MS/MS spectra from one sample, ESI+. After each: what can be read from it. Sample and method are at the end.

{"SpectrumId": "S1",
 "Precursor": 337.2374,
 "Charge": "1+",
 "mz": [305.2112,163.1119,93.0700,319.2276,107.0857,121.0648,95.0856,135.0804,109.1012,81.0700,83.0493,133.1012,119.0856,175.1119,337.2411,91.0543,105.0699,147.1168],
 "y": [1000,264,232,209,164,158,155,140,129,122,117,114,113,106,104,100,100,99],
 "label": ["C19H29O3+ (CH4O lost)","C11H15O+ (C9H18O3 lost)","C7H9+","C20H31O3+ (H2O lost)","C8H11+","C8H9O+","C7H11+","C9H11O+","C8H13+","C6H9+","C5H7O+","C10H13+","C9H11+","C12H15O+ (C8H18O3 lost)","C20H33O4+ (precursor)","C7H7+","C8H9+","C11H15+ (C9H18O4 lost)"]}
Call: Composition C20H33O4+; not identified further. RT 10.4 min.

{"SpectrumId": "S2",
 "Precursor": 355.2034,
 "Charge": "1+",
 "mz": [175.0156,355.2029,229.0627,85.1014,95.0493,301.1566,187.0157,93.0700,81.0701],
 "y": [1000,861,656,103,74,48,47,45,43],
 "label": ["C6H8O4P+ (C13H24 lost)","C19H32O4P+ (precursor)","C10H14O4P+ (C9H18 lost)","C6H13+","C6H7O+","C15H26O4P+ (C4H6 lost)","C7H8O4P+ (C12H24 lost)","C7H9+","C6H9+"]}
Call: Ion C19H32O4P+, likely [M+H]+ of C19H31O4P; structure open. Likely class: Organic phosphoric acids and derivatives. RT 10.6 min.

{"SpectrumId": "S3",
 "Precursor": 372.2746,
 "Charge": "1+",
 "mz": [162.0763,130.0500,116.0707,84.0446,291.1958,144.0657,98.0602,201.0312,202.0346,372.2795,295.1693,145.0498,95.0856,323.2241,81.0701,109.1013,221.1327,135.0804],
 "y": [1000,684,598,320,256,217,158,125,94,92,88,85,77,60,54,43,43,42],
 "label": ["C6H12NO4+","C5H8NO3+","C5H10NO2+","C4H6NO+","C18H27O3+ (C2H11NO2 lost)","C6H10NO3+","C5H8NO+","","","","","C6H9O4+","C7H11+","","C6H9+","C8H13+","","C9H11O+"]}
Call: Ion C20H38NO5+, likely [M+H]+ of C20H37NO5; structure open. Likely class: Carboxylic acids and derivatives. RT 10.5 min.

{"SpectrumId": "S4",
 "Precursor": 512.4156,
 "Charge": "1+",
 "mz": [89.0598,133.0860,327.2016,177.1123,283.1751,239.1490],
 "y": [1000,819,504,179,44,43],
 "label": ["C4H9O2+","C6H13O3+","C14H31O8+ (C12H27N lost)","C8H17O4+","C12H27O7+","C10H23O6+"]}
Call: Ion C26H58NO8+, likely [M+NH4]+ of C26H54O8; structure open. Likely class: Organooxygen compounds. RT 10.5 min.
Candidates for C26H54O8 [M+NH4]+, with the chance of each: Dodecylheptaglycol, CCCCCCCCCCCCOCCOCCOCCOCCOCCOCCOCCO (0.30) | CCCCCCCCCCC(C)OCCOCCOCCOCCOCCOCCOCCO (in silico) (0.05) | other (0.65)

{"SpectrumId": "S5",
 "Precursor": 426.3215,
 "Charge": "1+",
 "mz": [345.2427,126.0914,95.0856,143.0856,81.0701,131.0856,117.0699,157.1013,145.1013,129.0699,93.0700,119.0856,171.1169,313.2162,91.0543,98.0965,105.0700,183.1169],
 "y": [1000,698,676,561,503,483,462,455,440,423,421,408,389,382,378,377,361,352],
 "label": ["C22H33O3+ (C2H11NO2 lost)","","C7H11+","C11H11+","C6H9+","C10H11+","C9H9+","C12H13+","C11H13+","C10H9+","C7H9+","C9H11+","C13H15+","C21H29O2+ (C3H15NO3 lost)","C7H7+","","C8H9+","C14H15+"]}
Call: Composition C24H44NO5+; not identified further. RT 10.6 min.

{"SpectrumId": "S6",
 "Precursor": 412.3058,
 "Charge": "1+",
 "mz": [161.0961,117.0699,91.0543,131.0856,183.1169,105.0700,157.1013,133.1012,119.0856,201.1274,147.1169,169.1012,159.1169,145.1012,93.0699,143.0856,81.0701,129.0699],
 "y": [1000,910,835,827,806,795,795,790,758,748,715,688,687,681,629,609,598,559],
 "label": ["C11H13O+","C9H9+","C7H7+","C10H11+","C14H15+","C8H9+","C12H13+","C10H13+","C9H11+","C14H17O+","C11H15+","C13H13+","C12H15+","C11H13+","C7H9+","C11H11+","C6H9+","C10H9+"]}
Call: Composition C23H42NO5+; not identified further. RT 10.4 min.

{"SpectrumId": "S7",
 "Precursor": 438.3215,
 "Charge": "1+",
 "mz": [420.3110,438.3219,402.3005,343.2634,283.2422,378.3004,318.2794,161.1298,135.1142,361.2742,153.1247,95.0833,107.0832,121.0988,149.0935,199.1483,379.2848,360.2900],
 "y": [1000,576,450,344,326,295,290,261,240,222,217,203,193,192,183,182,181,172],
 "label": ["C25H42NO4+ (H2O lost)","C25H44NO5+ (precursor)","C25H40NO3+ (2 H2O lost)","C23H35O2+ (C2H9NO3 lost)","","C23H40NO3+ (C2H4O2 lost)","C21H36NO+ (C4H8O4 lost)","","","C23H37O3+ (C2H7NO2 lost)","","","","","","C15H19+","C23H39O4+ (C2H5NO lost)","C23H38NO2+ (C2H6O3 lost)"]}
Call: Composition C25H44NO5+; not identified further. RT 10.6 min.

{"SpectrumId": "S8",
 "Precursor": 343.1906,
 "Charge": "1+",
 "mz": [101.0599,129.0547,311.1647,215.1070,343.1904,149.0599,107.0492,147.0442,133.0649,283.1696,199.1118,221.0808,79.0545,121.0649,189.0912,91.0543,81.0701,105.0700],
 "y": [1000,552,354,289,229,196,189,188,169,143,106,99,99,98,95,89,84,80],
 "label": ["C5H9O2+","C6H9O3+","C20H23O3+ (CH4O lost)","C14H15O2+ (C7H12O2 lost)","C21H27O4+ (precursor)","C9H9O2+ (C12H18O2 lost)","C7H7O+","C9H7O2+ (C12H20O2 lost)","C9H9O+","C19H23O2+ (C2H4O2 lost)","C14H15O+ (C7H12O3 lost)","C12H13O4+ (C9H14 lost)","C6H7+","C8H9O+","C12H13O2+ (C9H14O2 lost)","C7H7+","C6H9+","C8H9+"]}
Call: Composition C21H27O4+; not identified further. RT 10.5 min.

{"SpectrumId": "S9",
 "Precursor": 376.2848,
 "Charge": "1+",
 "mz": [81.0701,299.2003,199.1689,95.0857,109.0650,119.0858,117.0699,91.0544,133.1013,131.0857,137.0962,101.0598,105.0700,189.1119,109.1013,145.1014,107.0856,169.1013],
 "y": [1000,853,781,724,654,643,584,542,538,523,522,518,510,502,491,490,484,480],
 "label": ["C6H9+","C20H27O2+ (C3H11NO lost)","C12H23O2+ (C11H15NO lost)","C7H11+","C7H9O+","C9H11+","C9H9+","C7H7+","C10H13+","C10H11+","C9H13O+","C5H9O2+","C8H9+","","C8H13+","C11H13+","C8H11+","C13H13+"]}
Call: Composition C23H38NO3+; not identified further. RT 10.6 min.

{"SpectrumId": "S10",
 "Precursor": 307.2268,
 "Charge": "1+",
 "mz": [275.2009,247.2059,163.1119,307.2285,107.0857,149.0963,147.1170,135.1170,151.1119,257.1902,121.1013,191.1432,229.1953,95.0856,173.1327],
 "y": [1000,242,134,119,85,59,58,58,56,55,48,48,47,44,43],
 "label": ["C18H27O2+ (CH4O lost)","C17H27O+ (C2H4O2 lost)","C11H15O+ (C8H16O2 lost)","C19H31O3+ (precursor)","C8H11+","C10H13O+ (C9H18O2 lost)","C11H15+ (C8H16O3 lost)","C10H15+ (C9H16O3 lost)","C10H15O+ (C9H16O2 lost)","C18H25O+ (CH6O2 lost)","C9H13+ (C10H18O3 lost)","C13H19O+ (C6H12O2 lost)","C17H25+ (C2H6O3 lost)","C7H11+","C13H17+ (C6H14O3 lost)"]}
Call: Ion C19H31O3+, likely [M+H]+ of C19H30O3; structure open. RT 10.5 min.

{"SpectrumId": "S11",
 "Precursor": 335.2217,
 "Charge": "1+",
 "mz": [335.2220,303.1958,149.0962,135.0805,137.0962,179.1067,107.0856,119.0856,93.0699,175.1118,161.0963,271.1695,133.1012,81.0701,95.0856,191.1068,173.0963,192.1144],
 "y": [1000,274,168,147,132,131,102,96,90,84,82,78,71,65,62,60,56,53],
 "label": ["C20H31O4+ (precursor)","C19H27O3+ (CH4O lost)","C10H13O+ (C10H18O3 lost)","C9H11O+","C9H13O+ (C11H18O3 lost)","C11H15O2+ (C9H16O2 lost)","C8H11+","C9H11+","C7H9+","C12H15O+ (C8H16O3 lost)","C11H13O+ (C9H18O3 lost)","C18H23O2+ (C2H8O2 lost)","C10H13+","C6H9+","C7H11+","C12H15O2+ (C8H16O2 lost)","C12H13O+ (C8H18O3 lost)","C12H16O2+•"]}
Call: Ion C20H31O4+, likely [M+H]+ of C20H30O4; structure open. RT 10.6 min.

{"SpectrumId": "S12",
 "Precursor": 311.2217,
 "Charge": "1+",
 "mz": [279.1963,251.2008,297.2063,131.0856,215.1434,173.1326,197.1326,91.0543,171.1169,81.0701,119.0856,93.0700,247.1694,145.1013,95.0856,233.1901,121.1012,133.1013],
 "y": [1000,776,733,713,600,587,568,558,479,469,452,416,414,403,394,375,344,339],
 "label": ["C17H27O3+ (CH4O lost)","C16H27O2+ (C2H4O2 lost)","C17H29O4+ (CH2 lost)","C10H11+ (C8H20O4 lost)","C15H19O+ (C3H12O3 lost)","","C15H17+ (C3H14O4 lost)","C7H7+","C13H15+ (C5H16O4 lost)","C6H9+","C9H11+ (C9H20O4 lost)","C7H9+","C16H23O2+ (C2H8O2 lost)","C11H13+ (C7H18O4 lost)","C7H11+","C16H25O+ (C2H6O3 lost)","C9H13+ (C9H18O4 lost)","C10H13+ (C8H18O4 lost)"]}
Call: Composition C18H31O4+; not identified further. RT 10.4 min.

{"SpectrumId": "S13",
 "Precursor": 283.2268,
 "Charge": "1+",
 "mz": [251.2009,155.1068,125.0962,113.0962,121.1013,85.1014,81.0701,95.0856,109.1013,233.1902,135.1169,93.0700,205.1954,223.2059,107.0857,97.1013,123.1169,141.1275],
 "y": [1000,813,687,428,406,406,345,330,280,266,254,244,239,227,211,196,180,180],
 "label": ["C16H27O2+ (CH4O lost)","C9H15O2+ (C8H16O lost)","C8H13O+ (C9H18O2 lost)","C7H13O+ (C10H18O2 lost)","C9H13+ (C8H18O3 lost)","C6H13+ (C11H18O3 lost)","C6H9+","C7H11+ (C10H20O3 lost)","C8H13+ (C9H18O3 lost)","C16H25O+ (CH6O2 lost)","C10H15+ (C7H16O3 lost)","C7H9+ (C10H22O3 lost)","C15H25+ (C2H6O3 lost)","C15H27O+ (C2H4O2 lost)","C8H11+ (C9H20O3 lost)","C7H13+ (C10H18O3 lost)","C9H15+ (C8H16O3 lost)","C9H17O+ (C8H14O2 lost)"]}
Call: Composition C17H31O3+; not identified further. Likely class: Fatty Acyls. RT 10.6 min.

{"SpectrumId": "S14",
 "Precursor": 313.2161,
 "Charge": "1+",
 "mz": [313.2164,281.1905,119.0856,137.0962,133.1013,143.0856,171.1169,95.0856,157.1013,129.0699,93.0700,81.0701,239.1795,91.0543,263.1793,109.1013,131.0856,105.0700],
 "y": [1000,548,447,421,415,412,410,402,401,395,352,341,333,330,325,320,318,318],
 "label": ["C21H29O2+ (precursor)","C20H25O+ (CH4O lost)","C9H11+ (C12H18O2 lost)","C9H13O+ (C12H16O lost)","C10H13+ (C11H16O2 lost)","C11H11+ (C10H18O2 lost)","C13H15+ (C8H14O2 lost)","C7H11+","C12H13+ (C9H16O2 lost)","C10H9+ (C11H20O2 lost)","C7H9+","C6H9+","C18H23+ (C3H6O2 lost)","C7H7+","C20H23+ (CH6O2 lost)","C8H13+","C10H11+ (C11H18O2 lost)","C8H9+"]}
Call: Composition C21H29O2+; not identified further. RT 10.4 min.

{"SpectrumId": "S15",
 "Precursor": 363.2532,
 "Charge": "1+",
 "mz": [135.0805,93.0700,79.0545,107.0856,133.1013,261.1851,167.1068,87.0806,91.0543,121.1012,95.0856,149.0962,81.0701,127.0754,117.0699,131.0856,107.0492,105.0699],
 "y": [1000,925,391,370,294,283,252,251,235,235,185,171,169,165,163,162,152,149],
 "label": ["C9H11O+","C7H9+","C6H7+","C8H11+","C10H13+","C17H25O2+ (C5H10O2 lost)","C10H15O2+ (C12H20O2 lost)","C5H11O+","C7H7+","C9H13+","C7H11+","C10H13O+","C6H9+","C7H11O2+","C9H9+","C10H11+","C7H7O+","C8H9+"]}
Call: Ion C22H35O4+, likely [M+H]+ of C22H34O4; structure open. RT 10.6 min.

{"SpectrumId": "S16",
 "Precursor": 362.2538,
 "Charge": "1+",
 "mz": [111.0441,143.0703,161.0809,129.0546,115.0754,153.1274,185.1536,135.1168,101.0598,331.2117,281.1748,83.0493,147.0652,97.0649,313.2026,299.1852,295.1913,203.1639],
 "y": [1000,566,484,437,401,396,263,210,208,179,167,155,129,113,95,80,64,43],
 "label": ["C6H7O2+","C7H11O3+","C7H13O4+","C6H9O3+","C6H11O2+","C10H17O+","C11H21O2+ (C7H15NO4 lost)","C10H15+","C5H9O2+","C17H31O6+ (CH5N lost)","C16H25O4+ (C2H11NO2 lost)","C5H7O+","C6H11O4+","C6H9O+","","C16H27O5+ (C2H9NO lost)","C17H27O4+ (CH9NO2 lost)","C11H23O3+ (C7H13NO3 lost)"]}
Call: Composition C18H36NO6+; not identified further. Likely class: Fatty Acyls. RT 10.3 min.

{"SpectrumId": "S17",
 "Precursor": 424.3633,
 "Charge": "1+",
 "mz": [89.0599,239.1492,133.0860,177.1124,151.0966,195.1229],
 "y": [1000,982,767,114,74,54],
 "label": ["","C10H23O6+ (C12H27N lost)","","","C6H15O4+","C8H19O5+"]}
Call: [M+NH4]+ of C22H46O6: Laureth-5, CCCCCCCCCCCCOCCOCCOCCOCCOCCO, or an isomer much like it. Likely class: Organooxygen compounds. RT 10.5 min.
Candidates for C22H46O6 [M+NH4]+, with the chance of each: Laureth-5, CCCCCCCCCCCCOCCOCCOCCOCCOCCO (0.49) | other (0.51)

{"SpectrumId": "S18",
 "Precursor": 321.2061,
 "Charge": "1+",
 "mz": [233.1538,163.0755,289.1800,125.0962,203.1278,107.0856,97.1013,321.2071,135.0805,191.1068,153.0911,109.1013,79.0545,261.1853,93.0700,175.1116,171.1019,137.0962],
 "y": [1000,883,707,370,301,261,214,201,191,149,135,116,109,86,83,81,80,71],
 "label": ["C15H21O2+ (C4H8O2 lost)","C10H11O2+ (C9H18O2 lost)","C18H25O3+ (CH4O lost)","C8H13O+ (C11H16O3 lost)","C10H19O4+ (C9H10 lost)","C8H11+","C7H13+","C19H29O4+ (precursor)","C9H11O+ (C10H18O3 lost)","C12H15O2+ (C7H14O2 lost)","C9H13O2+ (C10H16O2 lost)","C8H13+","C6H7+","C17H25O2+ (C2H4O2 lost)","C7H9+","C12H15O+ (C7H14O3 lost)","C9H15O3+ (C10H14O lost)","C9H13O+ (C10H16O3 lost)"]}
Call: Ion C19H29O4+, likely [M+H]+ of C19H28O4; structure open. RT 10.5 min.

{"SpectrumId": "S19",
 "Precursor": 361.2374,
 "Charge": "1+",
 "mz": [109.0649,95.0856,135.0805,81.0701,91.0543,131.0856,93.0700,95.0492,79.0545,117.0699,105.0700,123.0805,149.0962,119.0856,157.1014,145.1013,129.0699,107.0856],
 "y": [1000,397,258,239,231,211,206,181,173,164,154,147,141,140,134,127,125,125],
 "label": ["C7H9O+","C7H11+","C9H11O+","C6H9+","C7H7+","C10H11+","C7H9+","C6H7O+","C6H7+","C9H9+","C8H9+","C8H11O+","C10H13O+","C9H11+","C12H13+","C11H13+","C10H9+","C8H11+"]}
Call: Composition C22H33O4+; not identified further. RT 10.5 min.

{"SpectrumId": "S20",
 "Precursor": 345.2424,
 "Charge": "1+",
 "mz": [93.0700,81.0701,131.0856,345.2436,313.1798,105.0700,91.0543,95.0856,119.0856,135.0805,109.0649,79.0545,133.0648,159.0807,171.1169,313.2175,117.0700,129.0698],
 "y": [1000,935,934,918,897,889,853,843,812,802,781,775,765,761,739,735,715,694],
 "label": ["C7H9+","C6H9+","C10H11+","C22H33O3+ (precursor)","","C8H9+","C7H7+","C7H11+","C9H11+","C9H11O+","C7H9O+","C6H7+","C9H9O+","C11H11O+ (C11H22O2 lost)","C13H15+ (C9H18O3 lost)","C21H29O2+ (CH4O lost)","C9H9+","C10H9+"]}
Call: Composition C22H33O3+; not identified further. RT 10.4 min.

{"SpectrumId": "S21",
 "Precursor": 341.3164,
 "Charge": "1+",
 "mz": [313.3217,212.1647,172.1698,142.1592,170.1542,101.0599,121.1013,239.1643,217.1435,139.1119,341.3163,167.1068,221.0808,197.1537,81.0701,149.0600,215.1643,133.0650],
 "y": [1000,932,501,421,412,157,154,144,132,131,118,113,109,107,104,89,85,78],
 "label": ["C19H41N2O+ (CO lost)","C12H22NO2+ (C8H19N lost)","C10H22NO+ (C10H19NO lost)","C9H20N+ (C11H21NO2 lost)","C10H20NO+ (C10H21NO lost)","C5H9O2+","C9H13+","","","C9H15O+","C20H41N2O2+ (precursor)","C10H15O2+ (C10H26N2 lost)","","C12H21O2+ (C8H20N2 lost)","C6H9+","","","C9H9O+"]}
Call: Ion C20H41N2O2+, likely [M+H]+ of C20H40N2O2; structure open. RT 10.4 min.

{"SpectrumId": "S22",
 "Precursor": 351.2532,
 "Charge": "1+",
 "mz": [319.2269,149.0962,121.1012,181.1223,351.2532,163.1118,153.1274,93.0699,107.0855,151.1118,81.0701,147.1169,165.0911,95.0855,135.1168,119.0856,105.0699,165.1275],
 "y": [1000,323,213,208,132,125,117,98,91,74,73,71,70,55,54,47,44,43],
 "label": ["C20H31O3+ (CH4O lost)","C10H13O+","C9H13+","C11H17O2+ (C10H18O2 lost)","C21H35O4+ (precursor)","C11H15O+ (C10H20O3 lost)","C10H17O+ (C11H18O3 lost)","C7H9+","C8H11+","C10H15O+","C6H9+","C11H15+","C10H13O2+ (C11H22O2 lost)","C7H11+","C10H15+","C9H11+","C8H9+","C11H17O+ (C10H18O3 lost)"]}
Call: Ion C21H35O4+, likely [M+H]+ of C21H34O4; structure open. RT 10.5 min.

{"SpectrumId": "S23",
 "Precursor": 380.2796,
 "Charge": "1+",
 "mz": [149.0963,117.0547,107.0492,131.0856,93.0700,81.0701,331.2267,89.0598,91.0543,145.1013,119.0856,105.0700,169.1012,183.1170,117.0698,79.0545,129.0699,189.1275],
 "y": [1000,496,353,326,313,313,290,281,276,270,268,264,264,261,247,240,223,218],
 "label": ["C10H13O+","C5H9O3+","C7H7O+","C10H11+","C7H9+","C6H9+","C21H31O3+ (CH7NO lost)","","C7H7+","C11H13+","C9H11+","C8H9+","C13H13+","C14H15+ (C8H23NO4 lost)","C9H9+","C6H7+","C10H9+","C13H17O+ (C9H21NO3 lost)"]}
Call: Composition C22H38NO4+; not identified further. RT 10.6 min.

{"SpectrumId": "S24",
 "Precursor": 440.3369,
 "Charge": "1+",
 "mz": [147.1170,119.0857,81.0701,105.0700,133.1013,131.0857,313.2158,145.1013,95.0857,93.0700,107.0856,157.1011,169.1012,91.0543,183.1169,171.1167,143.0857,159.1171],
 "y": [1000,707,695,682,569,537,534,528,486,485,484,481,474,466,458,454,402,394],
 "label": ["C11H15+","C9H11+","C6H9+","C8H9+","C10H13+","C10H11+","","C11H13+","C7H11+","C7H9+","C8H11+","C12H13+","C13H13+","C7H7+","C14H15+","C13H15+","C11H11+","C12H15+"]}
Call: Ion C25H46NO5+, likely [M+NH4]+ of C25H42O5; structure open. RT 10.3 min.

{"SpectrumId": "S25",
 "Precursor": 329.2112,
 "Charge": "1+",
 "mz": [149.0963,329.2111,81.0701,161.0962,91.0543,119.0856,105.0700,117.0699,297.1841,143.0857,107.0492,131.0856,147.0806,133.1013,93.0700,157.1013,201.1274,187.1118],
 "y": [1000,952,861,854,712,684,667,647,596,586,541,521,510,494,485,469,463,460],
 "label": ["C10H13O+ (C11H16O2 lost)","C21H29O3+ (precursor)","C6H9+","C11H13O+ (C10H16O2 lost)","C7H7+","C9H11+","C8H9+","C9H9+","","C11H11+ (C10H18O3 lost)","C7H7O+","C10H11+ (C11H18O3 lost)","C10H11O+ (C11H18O2 lost)","C10H13+ (C11H16O3 lost)","C7H9+","C12H13+ (C9H16O3 lost)","C14H17O+ (C7H12O2 lost)","C13H15O+ (C8H14O2 lost)"]}
Call: Composition C21H29O3+; not identified further. RT 10.4 min.

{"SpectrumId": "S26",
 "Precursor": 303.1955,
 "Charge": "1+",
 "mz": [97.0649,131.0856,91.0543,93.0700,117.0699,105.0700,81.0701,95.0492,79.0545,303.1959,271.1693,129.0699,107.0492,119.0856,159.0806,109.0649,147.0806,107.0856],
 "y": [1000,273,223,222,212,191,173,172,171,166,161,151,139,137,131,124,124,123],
 "label": ["C6H9O+","C10H11+ (C9H16O3 lost)","C7H7+","C7H9+","C9H9+ (C10H18O3 lost)","C8H9+ (C11H18O3 lost)","C6H9+","C6H7O+","C6H7+","C19H27O3+ (precursor)","C18H23O2+ (CH4O lost)","C10H9+ (C9H18O3 lost)","C7H7O+ (C12H20O2 lost)","C9H11+ (C10H16O3 lost)","C11H11O+ (C8H16O2 lost)","C7H9O+ (C12H18O2 lost)","C10H11O+ (C9H16O2 lost)","C8H11+ (C11H16O3 lost)"]}
Call: Ion C19H27O3+, likely [M+H]+ of C19H26O3; structure open. RT 10.4 min.

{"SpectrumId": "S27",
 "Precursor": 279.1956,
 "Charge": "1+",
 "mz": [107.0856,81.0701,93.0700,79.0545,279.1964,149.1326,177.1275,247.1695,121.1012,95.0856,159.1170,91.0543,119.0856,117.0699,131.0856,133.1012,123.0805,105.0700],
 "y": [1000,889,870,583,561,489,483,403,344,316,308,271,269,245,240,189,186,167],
 "label": ["C8H11+ (C9H16O3 lost)","C6H9+ (C11H18O3 lost)","C7H9+ (C10H18O3 lost)","C6H7+","C17H27O3+ (precursor)","C11H17+ (C6H10O3 lost)","C12H17O+ (C5H10O2 lost)","C16H23O2+ (CH4O lost)","C9H13+ (C8H14O3 lost)","C7H11+ (C10H16O3 lost)","C12H15+ (C5H12O3 lost)","C7H7+ (C10H20O3 lost)","C9H11+ (C8H16O3 lost)","C9H9+ (C8H18O3 lost)","C10H11+ (C7H16O3 lost)","C10H13+ (C7H14O3 lost)","C8H11O+ (C9H16O2 lost)","C8H9+ (C9H18O3 lost)"]}
Call: Composition C17H27O3+; not identified further. RT 10.3 min.

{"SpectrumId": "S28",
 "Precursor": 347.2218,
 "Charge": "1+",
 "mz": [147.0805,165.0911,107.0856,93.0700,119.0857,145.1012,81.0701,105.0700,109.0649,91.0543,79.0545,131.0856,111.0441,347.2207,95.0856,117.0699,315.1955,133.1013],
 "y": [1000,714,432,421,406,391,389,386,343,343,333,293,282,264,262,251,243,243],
 "label": ["C10H11O+","C10H13O2+ (C11H18O2 lost)","C8H11+","C7H9+","C9H11+","C11H13+","C6H9+","C8H9+","C7H9O+","C7H7+","C6H7+","C10H11+","C6H7O2+","C21H31O4+ (precursor)","C7H11+","C9H9+","C20H27O3+ (CH4O lost)","C10H13+"]}
Call: Ion C21H31O4+, likely [M+H]+ of C21H30O4; structure open. RT 10.3 min.

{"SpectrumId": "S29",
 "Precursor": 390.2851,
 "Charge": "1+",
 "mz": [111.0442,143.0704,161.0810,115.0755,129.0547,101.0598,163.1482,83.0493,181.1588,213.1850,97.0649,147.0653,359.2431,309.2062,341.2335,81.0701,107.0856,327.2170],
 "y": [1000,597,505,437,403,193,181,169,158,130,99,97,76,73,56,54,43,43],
 "label": ["C6H7O2+","C7H11O3+","C7H13O4+","C6H11O2+","C6H9O3+","C5H9O2+","C12H19+","C5H7O+","C12H21O+","C13H25O2+ (C7H15NO4 lost)","C6H9O+","C6H11O4+","C19H35O6+ (CH5N lost)","C18H29O4+ (C2H11NO2 lost)","C19H33O5+ (CH7NO lost)","C6H9+","C8H11+","C18H31O5+ (C2H9NO lost)"]}
Call: Ion C20H40NO6+, likely [M+NH4]+ of C20H36O6; structure open. Likely class: Fatty Acyls. RT 10.6 min.

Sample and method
Source given for the study: Ocean Environmental Samples
Instrument: Q Exactive
Study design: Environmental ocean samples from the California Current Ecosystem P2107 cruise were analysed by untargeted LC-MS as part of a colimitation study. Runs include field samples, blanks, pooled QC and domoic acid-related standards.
Method: Q Exactive
Title: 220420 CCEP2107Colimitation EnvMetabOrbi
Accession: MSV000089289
